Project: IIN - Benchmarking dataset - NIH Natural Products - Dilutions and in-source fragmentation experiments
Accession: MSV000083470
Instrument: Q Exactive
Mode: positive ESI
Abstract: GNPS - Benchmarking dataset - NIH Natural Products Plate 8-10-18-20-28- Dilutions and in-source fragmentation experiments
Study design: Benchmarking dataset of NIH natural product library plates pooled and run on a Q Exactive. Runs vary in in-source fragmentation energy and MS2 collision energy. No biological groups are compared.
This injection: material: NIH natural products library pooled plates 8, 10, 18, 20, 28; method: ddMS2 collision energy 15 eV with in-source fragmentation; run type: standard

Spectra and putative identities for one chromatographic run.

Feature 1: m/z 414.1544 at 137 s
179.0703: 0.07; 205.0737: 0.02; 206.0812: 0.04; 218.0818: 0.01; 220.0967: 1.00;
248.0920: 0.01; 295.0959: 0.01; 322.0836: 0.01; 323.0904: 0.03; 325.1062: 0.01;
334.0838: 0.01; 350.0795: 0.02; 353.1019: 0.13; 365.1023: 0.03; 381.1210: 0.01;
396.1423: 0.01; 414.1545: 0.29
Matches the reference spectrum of Noscapine. Formula C22H23NO7, ion [M+H]+, structure COc1ccc2c(c1OC)C(=O)OC2C1c2c(cc3c(c2OC)OCO3)CCN1C.
Fragment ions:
m/z 414.1545 precursor
m/z 365.1023 C21H17O6+ (loss of CH7NO)
m/z 353.1019 C20H17O6+ (loss of C2H7NO)
m/z 325.1062 C19H17O5+ (loss of C3H7NO2)
m/z 323.0904 C19H15O5+ (loss of C3H9NO2)
m/z 295.0959 C18H15O4+ (loss of C4H9NO3)
m/z 248.0920 C13H14NO4+ (loss of C9H10O3)
m/z 220.0967 C12H14NO3+ (piece *C1c2c(cc3c(c2OC)OCO3)CCN1C)
m/z 218.0818 C12H12NO3+ (loss of C10H12O4)
m/z 206.0812 C11H12NO3+
m/z 179.0703 C10H11O3+

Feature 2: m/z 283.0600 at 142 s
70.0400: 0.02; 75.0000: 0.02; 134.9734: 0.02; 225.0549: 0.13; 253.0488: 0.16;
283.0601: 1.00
C16H11O5+; most likely C16H10O5 as [M+H]+. No structure assigned. (p = 0.96).
Structure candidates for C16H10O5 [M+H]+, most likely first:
Pseudobaptigenin, O=c1c(-c2ccc3c(c2)OCO3)coc2cc(O)ccc12 0.38
Dehydromaackiain, Oc1ccc2c(c1)OCc1c-2oc2cc3c(cc12)OCO3 0.04
3-(1,3-benzodioxol-5-yl)-6-hydroxychromen-2-one, O=c1oc2ccc(O)cc2cc1-c1ccc2c(c1)OCO2 0.03
none of these 0.55
Fragment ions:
m/z 283.0601 precursor
m/z 253.0488 C15H9O4+ (loss of CH2O)
m/z 225.0549 C14H9O3+ (loss of C2H2O2)

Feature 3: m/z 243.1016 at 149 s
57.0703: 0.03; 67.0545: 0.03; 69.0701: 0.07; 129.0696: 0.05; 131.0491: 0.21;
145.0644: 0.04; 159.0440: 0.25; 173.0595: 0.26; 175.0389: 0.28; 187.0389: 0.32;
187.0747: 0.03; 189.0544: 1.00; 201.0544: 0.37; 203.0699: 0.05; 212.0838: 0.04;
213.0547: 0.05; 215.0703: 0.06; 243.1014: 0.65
Composition C15H15O3+; not identified further. Class: Coumarins and derivatives. (p = 1.00).
Fragment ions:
m/z 243.1014 precursor
m/z 215.0703 C13H11O3+ (loss of C2H4)
m/z 213.0547 C13H9O3+ (loss of C2H6)
m/z 203.0699 C12H11O3+ (loss of C3H4)
m/z 201.0544 C12H9O3+ (loss of C3H6)
m/z 189.0544 C11H9O3+ (loss of C4H6)
m/z 187.0389 C11H7O3+ (loss of C4H8)
m/z 175.0389 C10H7O3+ (loss of C5H8)
m/z 173.0595 C11H9O2+ (loss of C4H6O)
m/z 159.0440 C10H7O2+ (loss of C5H8O)
m/z 145.0644 C10H9O+ (loss of C5H6O2)
m/z 131.0491 C9H7O+ (loss of C6H8O2)
m/z 129.0696 C10H9+ (loss of C5H6O3)
m/z 69.0701 C5H9+ (loss of C10H6O3)
